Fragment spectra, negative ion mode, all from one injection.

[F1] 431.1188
57.034 782 C3H5O-
59.014 112 C2H3O2-
69.035 29 C4H5O-
71.014 59 C3H3O2-
85.029 25 C4H5O2-
97.029 165 C5H5O2-
99.045 516 C5H7O2-
101.024 159 C4H5O3-
125.024 999 C6H5O3-
161.046 50 C6H9O5-
Level 2: Licoagroside B | C18H24O12 | [M-H]- | c1(=O)ccoc(C)c1OC1OC(COC(=O)CC(C)(O)CC(=O)O)C(O)C(O)C1O A positional isomer or stereoisomer could give the same spectrum. Collision energy 27.5.

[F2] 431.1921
59.014 999 C2H3O2-
61.988 73
71.014 84 C3H3O2-
73.029 35
85.029 51 C4H5O2-
101.024 73 C4H5O3-
113.024 47 C5H5O3-
161.045 73 C6H9O5-
227.071 32
371.170 82
The ion is C20H31O10-. Estimated probability 1.00. Collision energy 27.5.

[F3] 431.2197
59.014 13
75.009 33
78.959 694 O3P-
96.970 52 H2O4P-
150.980 13
152.996 999 C3H6O5P-
153.999 11
171.006 29
431.220 138 C21H36O7P- precursor
[M-H]- of LPA 18:3, C21H37O7P. Estimated probability 0.97. Collision energy 27.5.

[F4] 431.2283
59.014 999 C2H3O2-
61.988 25
71.014 36
89.025 23
101.025 22
113.025 18
161.046 21
165.019 38
165.129 21
371.208 37
The ion is C21H35O9-. Estimated probability 1.00. Collision energy 27.5.

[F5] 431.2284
59.014 999 C2H3O2-
61.988 18
71.014 56 C3H3O2-
89.024 69 C3H5O3-
101.024 28
113.024 21
119.035 24
179.057 13
268.037 62
269.045 17
The ion is C21H35O9-. Estimated probability 1.00. Collision energy 27.5.

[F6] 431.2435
59.014 19
117.035 164 C8H5O-
119.050 290 C8H7O-
121.030 21
145.029 999 C9H5O2-
146.033 31
163.040 196 C9H7O3-
267.195 18
285.207 81 C16H29O4-
431.243 340 C25H35O6- precursor
C25H35O6-; most likely C25H36O6 as [M-H]-. No structure assigned. Estimated probability 0.98. Collision energy 27.5.

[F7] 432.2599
59.014 32
61.988 999
117.035 13
119.050 25
145.029 68 C9H5O2-
146.033 46
163.040 14
338.222 21
Precursor ion composition C21H38NO8-; no structure assigned. Collision energy 27.5.

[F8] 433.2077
59.014 999 C2H3O2-
71.014 24
89.024 35
101.024 12
113.025 10
119.035 15
The ion is C20H33O10-. Estimated probability 1.00. Collision energy 27.5.

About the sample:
Organism listed for the study: Robinia pseudoacacia
Instrument: Q Exactive
Title: Reference metabolome of Robinia pseudoacacia, several tissues, redundant spectra removed
